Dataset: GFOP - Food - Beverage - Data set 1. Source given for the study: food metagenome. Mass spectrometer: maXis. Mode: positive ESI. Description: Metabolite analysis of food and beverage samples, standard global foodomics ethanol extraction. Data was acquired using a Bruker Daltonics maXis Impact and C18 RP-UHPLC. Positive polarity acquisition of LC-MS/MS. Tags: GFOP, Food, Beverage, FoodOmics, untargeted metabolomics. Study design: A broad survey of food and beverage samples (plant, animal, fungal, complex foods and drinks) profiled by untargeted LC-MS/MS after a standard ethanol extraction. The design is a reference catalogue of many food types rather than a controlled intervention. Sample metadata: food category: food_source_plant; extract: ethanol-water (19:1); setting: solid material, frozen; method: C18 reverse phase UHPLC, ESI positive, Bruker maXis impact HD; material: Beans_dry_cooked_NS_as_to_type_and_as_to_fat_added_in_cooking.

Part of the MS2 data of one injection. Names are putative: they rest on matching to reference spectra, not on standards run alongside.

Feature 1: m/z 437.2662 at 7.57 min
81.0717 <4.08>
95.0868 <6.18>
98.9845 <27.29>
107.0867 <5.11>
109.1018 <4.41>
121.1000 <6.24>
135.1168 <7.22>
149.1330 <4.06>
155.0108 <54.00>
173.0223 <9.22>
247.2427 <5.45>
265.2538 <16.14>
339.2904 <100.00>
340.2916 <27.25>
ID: C21H41O7P, [M+H]+: LPA 18:1 or an isomer (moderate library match). Belongs to lysophosphatidic acid.
Peak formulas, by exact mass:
339.2904 C21H39O3+ loss of H3PO4
265.2538 C18H33O+ loss of C3H9O6P
247.2427 C18H31+ loss of C3H11O7P
155.0108 C3H8O5P+
149.1330 C11H17+
135.1168 C10H15+
109.1018 C8H13+
98.9845 H4O4P+

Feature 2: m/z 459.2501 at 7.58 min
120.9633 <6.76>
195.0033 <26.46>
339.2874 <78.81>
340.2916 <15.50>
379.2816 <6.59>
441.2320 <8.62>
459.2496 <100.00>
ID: C21H41O7P, seen as [M+Na]+: LPA 18:1. (lysophosphatidic acid).
Peak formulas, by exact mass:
459.2496 C21H41NaO7P+ (precursor)
379.2816 C21H40NaO4+ loss of HPO3
339.2874 C19H40NaO3+ loss of C2HO4P
195.0033 C3H9NaO6P+

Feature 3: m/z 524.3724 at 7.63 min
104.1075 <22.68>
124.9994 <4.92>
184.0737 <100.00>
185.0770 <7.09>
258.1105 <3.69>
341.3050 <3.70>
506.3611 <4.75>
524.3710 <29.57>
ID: [M+H]+ of LPC 18:0, C26H54NO7P (rule-based lipid annotation).
Peak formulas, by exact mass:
524.3710 C26H55NO7P+ (precursor)
506.3611 C26H53NO6P+ loss of H2O
184.0737 C5H15NO4P+
124.9994 C2H6O4P+
104.1075 C5H14NO+

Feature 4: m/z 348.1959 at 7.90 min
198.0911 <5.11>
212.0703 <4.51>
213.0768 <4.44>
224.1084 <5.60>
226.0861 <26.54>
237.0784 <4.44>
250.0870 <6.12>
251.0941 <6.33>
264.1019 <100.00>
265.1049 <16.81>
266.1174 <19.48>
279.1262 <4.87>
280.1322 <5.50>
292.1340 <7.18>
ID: Mahanine, C23H25NO2, [M+H]+, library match (level 2). SMILES CC(C)=CCCC1(C)C=Cc2c(c(C)cc3c2[nH]c2cc(O)ccc23)O1 Alternative with the same formula: Pyrafoline D (CC(C)=CCCC1(C)C=Cc2c(ccc3c2[nH]c2cc(O)c(C)cc23)O1). (Organoheterocyclic compounds > Indoles and derivatives).
Peak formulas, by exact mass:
292.1340 C19H18NO2+ loss of C4H8
266.1174 C17H16NO2+ loss of C6H10
264.1019 C17H14NO2+ loss of C6H12
250.0870 C16H12NO2+ loss of C7H14
226.0861 C14H12NO2+ loss of C9H14
212.0703 C13H10NO2+ loss of C10H16
198.0911 C13H12NO+ loss of C10H14O

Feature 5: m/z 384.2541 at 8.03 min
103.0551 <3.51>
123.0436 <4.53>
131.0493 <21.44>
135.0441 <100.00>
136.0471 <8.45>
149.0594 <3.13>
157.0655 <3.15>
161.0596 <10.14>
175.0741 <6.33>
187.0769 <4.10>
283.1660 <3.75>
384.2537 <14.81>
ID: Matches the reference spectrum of guineensine. Formula C24H33NO3, ion [M+H]+, structure CC(C)CNC(=O)C=CC=CCCCCCCC=Cc1ccc2c(c1)OCO2. Branching and double-bond position are not determined by this spectrum. Belongs to Organoheterocyclic compounds > Benzodioxoles.
Peak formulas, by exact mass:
384.2537 C24H34NO3+ (precursor)
161.0596 C10H9O2+
157.0655 C11H9O+
149.0594 C9H9O2+
135.0441 C8H7O2+
131.0493 C9H7O+
123.0436 C7H7O2+
103.0551 C8H7+

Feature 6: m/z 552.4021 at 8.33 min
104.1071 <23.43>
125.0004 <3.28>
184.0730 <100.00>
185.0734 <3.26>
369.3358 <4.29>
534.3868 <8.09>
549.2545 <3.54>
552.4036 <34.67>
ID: LPC 20:0, C28H58NO7P, [M+H]+; lysophosphatidylcholine by its class-specific fragments.
Peak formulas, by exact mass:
552.4036 C28H59NO7P+ (precursor)
369.3358 C23H45O3+ loss of C5H14NO4P
184.0730 C5H15NO4P+
104.1071 C5H14NO+

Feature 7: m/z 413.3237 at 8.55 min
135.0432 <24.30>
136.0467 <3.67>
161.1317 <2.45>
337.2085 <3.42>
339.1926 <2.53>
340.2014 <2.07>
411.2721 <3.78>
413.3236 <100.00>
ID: Not annotated.

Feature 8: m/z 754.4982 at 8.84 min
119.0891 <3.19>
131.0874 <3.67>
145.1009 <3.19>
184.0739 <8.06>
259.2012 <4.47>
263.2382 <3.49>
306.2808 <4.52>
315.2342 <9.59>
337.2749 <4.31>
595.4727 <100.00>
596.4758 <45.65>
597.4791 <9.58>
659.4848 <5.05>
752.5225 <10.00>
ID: The ion is C41H73NO9P+. Class: Glycerophospholipids.
Peak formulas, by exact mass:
337.2749 C21H37O3+
306.2808 C20H36NO+
184.0739 C5H15NO4P+

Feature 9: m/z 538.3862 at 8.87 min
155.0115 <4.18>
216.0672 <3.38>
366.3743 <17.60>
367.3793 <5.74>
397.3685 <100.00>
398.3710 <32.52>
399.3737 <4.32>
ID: Lipid: LPE 22:0 (C27H56NO7P, [M+H]+). The spectrum gives chain length, not branching or attachment site.
Peak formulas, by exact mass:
397.3685 C25H49O3+ loss of C2H8NO4P
366.3743 C24H48NO+ loss of C3H9O6P
155.0115 C3H8O5P+

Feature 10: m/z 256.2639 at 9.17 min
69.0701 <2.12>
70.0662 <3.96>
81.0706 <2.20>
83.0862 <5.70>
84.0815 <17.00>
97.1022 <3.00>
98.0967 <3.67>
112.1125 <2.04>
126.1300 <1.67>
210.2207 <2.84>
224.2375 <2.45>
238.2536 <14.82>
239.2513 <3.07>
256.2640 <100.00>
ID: Ion C16H34NO+, likely [M+H]+ of C16H33NO; structure open.
Peak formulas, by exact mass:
256.2640 C16H34NO+ (precursor)
238.2536 C16H32N+ loss of H2O
224.2375 C15H30N+ loss of CH4O
112.1125 C7H14N+ loss of C9H20O
98.0967 C6H12N+ loss of C10H22O
97.1022 C7H13+ loss of C9H21NO
84.0815 C5H10N+ loss of C11H24O
83.0862 C6H11+ loss of C10H23NO
81.0706 C6H9+ loss of C10H25NO
69.0701 C5H9+ loss of C11H25NO

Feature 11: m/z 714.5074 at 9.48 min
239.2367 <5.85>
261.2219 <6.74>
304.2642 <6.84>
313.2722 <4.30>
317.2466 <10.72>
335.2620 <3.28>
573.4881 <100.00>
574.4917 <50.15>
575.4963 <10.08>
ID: Fragments are those of a phosphatidylethanolamine. Mass fits PE 34:3, C39H72NO8P, as [M+H]+. Sum composition; the individual chains are not resolved.
Peak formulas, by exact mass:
573.4881 C37H65O4+ loss of C2H8NO4P
317.2466 C21H33O2+
304.2642 C20H34NO+
261.2219 C18H29O+
239.2367 C16H31O+

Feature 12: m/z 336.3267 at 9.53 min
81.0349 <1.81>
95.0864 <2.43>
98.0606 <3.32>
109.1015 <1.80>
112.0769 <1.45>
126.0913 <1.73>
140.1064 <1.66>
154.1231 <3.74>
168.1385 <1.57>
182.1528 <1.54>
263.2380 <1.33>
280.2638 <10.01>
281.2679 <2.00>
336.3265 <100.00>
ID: Lipid FA 18:2 amide of isobutylamine (C22H41NO, [M+H]+); chains and positions are not fixed.
Peak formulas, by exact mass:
336.3265 C22H42NO+ (precursor)
280.2638 C18H34NO+ loss of C4H8
263.2380 C18H31O+ loss of C4H11N
168.1385 C10H18NO+ loss of C12H24
154.1231 C9H16NO+ loss of C13H26
140.1064 C8H14NO+ loss of C14H28
126.0913 C7H12NO+
109.1015 C8H13+
98.0606 C5H8NO+
95.0864 C7H11+

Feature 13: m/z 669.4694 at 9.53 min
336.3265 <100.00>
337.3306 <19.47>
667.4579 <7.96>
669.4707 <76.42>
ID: No confident match or formula.

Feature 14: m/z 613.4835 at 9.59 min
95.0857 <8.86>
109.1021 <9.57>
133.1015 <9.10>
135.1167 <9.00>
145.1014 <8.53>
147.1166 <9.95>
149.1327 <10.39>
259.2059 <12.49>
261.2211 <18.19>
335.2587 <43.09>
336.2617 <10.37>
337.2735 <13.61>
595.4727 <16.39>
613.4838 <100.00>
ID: The ion is C39H65O5+. Class: Glycerolipids.
Peak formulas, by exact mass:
613.4838 C39H65O5+ (precursor)
595.4727 C39H63O4+ loss of H2O
337.2735 C21H37O3+
335.2587 C21H35O3+
261.2211 C18H29O+
259.2059 C18H27O+
149.1327 C11H17+
147.1166 C11H15+
145.1014 C11H13+
135.1167 C10H15+
133.1015 C10H13+
109.1021 C8H13+
95.0857 C7H11+

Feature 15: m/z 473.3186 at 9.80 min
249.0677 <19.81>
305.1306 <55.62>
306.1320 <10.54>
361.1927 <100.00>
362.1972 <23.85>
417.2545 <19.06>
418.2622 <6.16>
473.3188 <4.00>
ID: Ion C29H46O3P+, likely [M+H]+ of C29H45O3P; structure open. Class: Benzene and substituted derivatives.
Structure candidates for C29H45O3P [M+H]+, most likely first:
CC(C)(C)c1ccc(OP(C)(=O)Oc2ccc(C(C)(C)C)cc2C(C)(C)C)c(C(C)(C)C)c1 (0.25)
bis(2,4-ditert-butylphenyl) methyl phosphite, COP(Oc1ccc(C(C)(C)C)cc1C(C)(C)C)Oc1ccc(C(C)(C)C)cc1C(C)(C)C (0.14)
Cc1cc(C(C)(C)C)c(OP(O)Oc2ccc(C(C)(C)C)cc2C(C)(C)C)c(C(C)(C)C)c1 (0.11)
not listed (0.50)
Peak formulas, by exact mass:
473.3188 C29H46O3P+ (precursor)
417.2545 C25H38O3P+ loss of C4H8
361.1927 C21H30O3P+ loss of C8H16
305.1306 C17H22O3P+ loss of C12H24
249.0677 C13H14O3P+

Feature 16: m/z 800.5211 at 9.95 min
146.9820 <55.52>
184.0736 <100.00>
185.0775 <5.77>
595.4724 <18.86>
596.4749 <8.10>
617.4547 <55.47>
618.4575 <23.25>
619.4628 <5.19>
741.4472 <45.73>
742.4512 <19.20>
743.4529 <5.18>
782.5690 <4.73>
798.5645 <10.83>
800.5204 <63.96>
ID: The ion is C44H76NNaO8P+. Class: Glycerophospholipids.
Peak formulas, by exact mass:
800.5204 C44H76NNaO8P+ (precursor)
741.4472 C41H67NaO8P+ loss of C3H9N
146.9820 C2H5NaO4P+

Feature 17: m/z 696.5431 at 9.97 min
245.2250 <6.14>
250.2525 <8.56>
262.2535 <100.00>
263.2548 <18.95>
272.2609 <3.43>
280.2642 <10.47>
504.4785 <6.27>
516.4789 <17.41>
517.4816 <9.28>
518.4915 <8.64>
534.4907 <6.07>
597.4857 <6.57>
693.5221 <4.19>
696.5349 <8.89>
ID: Ion C40H74NO8+, likely [M+H]+ of C40H73NO8; structure open. Class: Sphingolipids.
Peak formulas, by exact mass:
696.5349 C40H74NO8+ (precursor)
534.4907 C34H64NO3+ loss of C6H10O5
517.4816 C31H65O5+ loss of C9H9NO3
516.4789 C34H62NO2+ loss of C6H12O6
504.4785 C33H62NO2+ loss of C7H12O6
280.2642 C18H34NO+
262.2535 C18H32N+
250.2525 C17H32N+

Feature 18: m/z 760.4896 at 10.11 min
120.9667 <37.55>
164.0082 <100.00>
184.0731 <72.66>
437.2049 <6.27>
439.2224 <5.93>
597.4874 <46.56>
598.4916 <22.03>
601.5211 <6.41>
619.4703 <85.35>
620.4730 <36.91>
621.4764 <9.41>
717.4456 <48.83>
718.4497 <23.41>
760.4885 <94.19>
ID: The ion is C41H72NNaO8P+. Class: Glycerophospholipids.
Peak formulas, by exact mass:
760.4885 C41H72NNaO8P+ (precursor)
717.4456 C39H67NaO8P+ loss of C2H5N
619.4703 C39H64NaO4+ loss of C2H8NO4P
601.5211 C39H69O4+ loss of C2H3NNaO4P
439.2224 C21H37NaO6P+
164.0082 C2H8NNaO4P+

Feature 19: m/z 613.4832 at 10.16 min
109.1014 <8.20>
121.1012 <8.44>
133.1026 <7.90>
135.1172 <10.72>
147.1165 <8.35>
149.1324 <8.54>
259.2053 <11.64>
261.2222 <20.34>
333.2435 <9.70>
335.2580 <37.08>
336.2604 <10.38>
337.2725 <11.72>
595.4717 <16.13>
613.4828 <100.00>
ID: Ion C39H65O5+, likely [M+H]+ of C39H64O5; structure open. Class: Glycerolipids.
Peak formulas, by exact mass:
613.4828 C39H65O5+ (precursor)
595.4717 C39H63O4+ loss of H2O
335.2580 C21H35O3+
333.2435 C21H33O3+
261.2222 C18H29O+
259.2053 C18H27O+
149.1324 C11H17+
147.1165 C11H15+
135.1172 C10H15+
121.1012 C9H13+
109.1014 C8H13+

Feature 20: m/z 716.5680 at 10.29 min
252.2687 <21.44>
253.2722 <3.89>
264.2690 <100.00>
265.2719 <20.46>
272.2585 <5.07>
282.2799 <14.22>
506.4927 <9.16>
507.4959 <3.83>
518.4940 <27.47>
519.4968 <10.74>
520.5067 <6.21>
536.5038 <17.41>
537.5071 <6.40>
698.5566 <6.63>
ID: Ion C40H78NO9+, likely [M+H]+ of C40H77NO9; structure open. Class: Sphingolipids.
Peak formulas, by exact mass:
698.5566 C40H76NO8+ loss of H2O
536.5038 C34H66NO3+ loss of C6H12O6
518.4940 C34H64NO2+ loss of C6H14O7
506.4927 C33H64NO2+
282.2799 C18H36NO+
272.2585 C16H34NO2+
264.2690 C18H34N+
252.2687 C17H34N+

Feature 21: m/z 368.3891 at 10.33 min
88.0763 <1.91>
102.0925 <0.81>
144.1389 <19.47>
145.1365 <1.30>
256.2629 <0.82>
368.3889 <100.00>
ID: Ion C24H50NO+, likely [M+H]+ of C24H49NO; structure open.
Structure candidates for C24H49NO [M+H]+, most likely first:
N-hexadecyloctanamide, CCCCCCCCCCCCCCCCNC(=O)CCCCCCC (0.30)
not listed (0.70)
Peak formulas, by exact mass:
368.3889 C24H50NO+ (precursor)
256.2629 C16H34NO+ loss of C8H16
144.1389 C8H18NO+
88.0763 C4H10NO+

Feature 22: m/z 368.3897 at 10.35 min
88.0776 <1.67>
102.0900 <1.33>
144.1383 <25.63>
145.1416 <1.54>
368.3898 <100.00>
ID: Ion C24H50NO+, likely [M+H]+ of C24H49NO; structure open.
Structure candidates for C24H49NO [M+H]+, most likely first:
N-hexadecyloctanamide, CCCCCCCCCCCCCCCCNC(=O)CCCCCCC (0.45)
not listed (0.55)
Peak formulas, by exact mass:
368.3898 C24H50NO+ (precursor)
144.1383 C8H18NO+

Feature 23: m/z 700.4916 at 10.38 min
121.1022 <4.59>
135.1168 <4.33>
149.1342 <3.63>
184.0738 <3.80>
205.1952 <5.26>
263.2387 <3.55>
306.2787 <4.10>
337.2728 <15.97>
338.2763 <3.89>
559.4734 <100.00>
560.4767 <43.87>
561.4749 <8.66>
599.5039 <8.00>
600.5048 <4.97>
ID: Lipid: PE 33:3 (C38H70NO8P, [M+H]+).
Peak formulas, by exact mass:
559.4734 C36H63O4+ loss of C2H8NO4P
337.2728 C21H37O3+
306.2787 C20H36NO+
205.1952 C15H25+
135.1168 C10H15+
121.1022 C9H13+

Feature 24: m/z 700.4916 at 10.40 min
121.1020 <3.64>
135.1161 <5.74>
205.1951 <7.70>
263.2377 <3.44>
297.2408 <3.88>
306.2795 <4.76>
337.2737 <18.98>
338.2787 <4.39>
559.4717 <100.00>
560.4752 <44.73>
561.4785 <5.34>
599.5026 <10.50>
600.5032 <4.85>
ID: Lipid: PE 33:3 (C38H70NO8P, [M+H]+).
Peak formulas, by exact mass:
559.4717 C36H63O4+ loss of C2H8NO4P
337.2737 C21H37O3+
306.2795 C20H36NO+
205.1951 C15H25+
135.1161 C10H15+

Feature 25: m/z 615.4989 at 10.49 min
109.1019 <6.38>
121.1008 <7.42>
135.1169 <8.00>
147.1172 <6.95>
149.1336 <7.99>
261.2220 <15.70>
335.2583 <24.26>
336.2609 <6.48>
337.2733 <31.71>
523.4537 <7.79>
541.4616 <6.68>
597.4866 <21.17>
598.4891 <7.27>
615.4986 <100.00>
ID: Best ion formula, uncertain: C39H67O5+.
Peak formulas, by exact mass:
615.4986 C39H67O5+ (precursor)
597.4866 C39H65O4+ loss of H2O
541.4616 C36H61O3+ loss of C3H6O2
523.4537 C36H59O2+ loss of C3H8O3
337.2733 C21H37O3+
335.2583 C21H35O3+
261.2220 C18H29O+
149.1336 C11H17+
147.1172 C11H15+
135.1169 C10H15+
121.1008 C9H13+
109.1019 C8H13+

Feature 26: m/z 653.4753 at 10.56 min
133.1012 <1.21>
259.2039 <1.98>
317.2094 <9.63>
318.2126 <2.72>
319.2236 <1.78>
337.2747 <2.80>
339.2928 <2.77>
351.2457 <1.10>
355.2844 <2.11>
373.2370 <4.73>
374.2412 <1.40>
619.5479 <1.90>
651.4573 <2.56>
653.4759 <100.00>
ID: Level 4: C35H62F2N6OS | [M+H]+.
Peak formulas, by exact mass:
653.4759 C35H63F2N6OS+ (precursor)
355.2844 C22H40FS+
317.2094 C16H25N6O+
259.2039 C11H24FN6+
133.1012 C10H13+

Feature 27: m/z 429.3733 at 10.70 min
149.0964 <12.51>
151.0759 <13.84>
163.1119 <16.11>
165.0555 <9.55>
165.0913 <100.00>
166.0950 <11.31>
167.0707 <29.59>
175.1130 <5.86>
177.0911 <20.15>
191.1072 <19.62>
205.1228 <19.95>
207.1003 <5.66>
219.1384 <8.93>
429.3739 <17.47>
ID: Best ion formula, uncertain: C29H49O2+.
Peak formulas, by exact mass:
429.3739 C29H49O2+ (precursor)
219.1384 C14H19O2+
205.1228 C13H17O2+
191.1072 C12H15O2+
177.0911 C11H13O2+
165.0913 C10H13O2+
163.1119 C11H15O+
151.0759 C9H11O2+
149.0964 C10H13O+

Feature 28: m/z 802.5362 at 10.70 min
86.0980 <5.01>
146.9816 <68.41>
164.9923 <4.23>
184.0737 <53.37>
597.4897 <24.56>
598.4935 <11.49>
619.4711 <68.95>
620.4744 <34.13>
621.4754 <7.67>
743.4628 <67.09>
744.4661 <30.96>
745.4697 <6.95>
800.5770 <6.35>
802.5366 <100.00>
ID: Ion C44H78NNaO8P+, likely [M+Na]+ of C44H78NO8P; structure open. Class: Glycerophospholipids.
Peak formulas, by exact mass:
802.5366 C44H78NNaO8P+ (precursor)
743.4628 C41H69NaO8P+ loss of C3H9N
597.4897 C39H65O4+
164.9923 C2H7NaO5P+
146.9816 C2H5NaO4P+

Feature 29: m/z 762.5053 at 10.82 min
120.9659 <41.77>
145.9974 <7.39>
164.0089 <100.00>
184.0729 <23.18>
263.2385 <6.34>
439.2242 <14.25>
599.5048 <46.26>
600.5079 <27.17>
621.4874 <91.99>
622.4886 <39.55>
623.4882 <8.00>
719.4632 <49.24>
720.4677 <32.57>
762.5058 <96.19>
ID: The ion is C41H74NNaO8P+. Class: Glycerophospholipids.
Peak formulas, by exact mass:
762.5058 C41H74NNaO8P+ (precursor)
719.4632 C39H69NaO8P+ loss of C2H5N
599.5048 C39H67O4+ loss of C2H7NNaO4P
164.0089 C2H8NNaO4P+
145.9974 C2H6NNaO3P+

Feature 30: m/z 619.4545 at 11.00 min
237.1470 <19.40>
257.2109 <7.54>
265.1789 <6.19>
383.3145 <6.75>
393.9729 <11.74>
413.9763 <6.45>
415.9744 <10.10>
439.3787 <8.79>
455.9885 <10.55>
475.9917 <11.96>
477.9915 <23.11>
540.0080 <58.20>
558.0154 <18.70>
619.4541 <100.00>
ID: No annotation.

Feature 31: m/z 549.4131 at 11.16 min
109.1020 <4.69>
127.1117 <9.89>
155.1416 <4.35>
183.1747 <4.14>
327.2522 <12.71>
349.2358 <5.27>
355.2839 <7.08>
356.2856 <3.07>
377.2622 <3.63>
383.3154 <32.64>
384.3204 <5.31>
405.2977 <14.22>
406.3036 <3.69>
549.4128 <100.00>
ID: Ion C31H58NaO6+, likely [M+Na]+ of C31H58O6; structure open. Class: Glycerolipids.
Peak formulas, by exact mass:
549.4128 C31H58NaO6+ (precursor)
405.2977 C23H42NaO4+ loss of C8H16O2
383.3154 C23H43O4+ loss of C8H15NaO2
349.2358 C19H34NaO4+
183.1747 C12H23O+
127.1117 C8H15O+
109.1020 C8H13+

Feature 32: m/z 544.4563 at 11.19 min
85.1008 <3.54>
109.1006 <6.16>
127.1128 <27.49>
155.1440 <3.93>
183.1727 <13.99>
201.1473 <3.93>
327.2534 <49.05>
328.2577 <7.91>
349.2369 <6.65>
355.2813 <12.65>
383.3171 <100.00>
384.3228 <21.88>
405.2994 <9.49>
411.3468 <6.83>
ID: Ion C31H62NO6+, likely [M+NH4]+ of C31H58O6; structure open. Class: Glycerolipids.
Peak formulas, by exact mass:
411.3468 C25H47O4+ loss of C6H15NO2
383.3171 C23H43O4+ loss of C8H19NO2
327.2534 C19H35O4+
127.1128 C8H15O+
109.1006 C8H13+

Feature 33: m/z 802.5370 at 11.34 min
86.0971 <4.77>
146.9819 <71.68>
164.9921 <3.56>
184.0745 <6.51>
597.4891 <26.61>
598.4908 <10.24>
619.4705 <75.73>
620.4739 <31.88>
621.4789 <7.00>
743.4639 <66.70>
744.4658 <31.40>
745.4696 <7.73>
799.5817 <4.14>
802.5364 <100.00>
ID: Lipid PC 36:5 (C44H78NO8P, [M+Na]+); chains and positions are not fixed.
Peak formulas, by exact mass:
802.5364 C44H78NNaO8P+ (precursor)
743.4639 C41H69NaO8P+ loss of C3H9N
597.4891 C39H65O4+
164.9921 C2H7NaO5P+
146.9819 C2H5NaO4P+
86.0971 C5H12N+
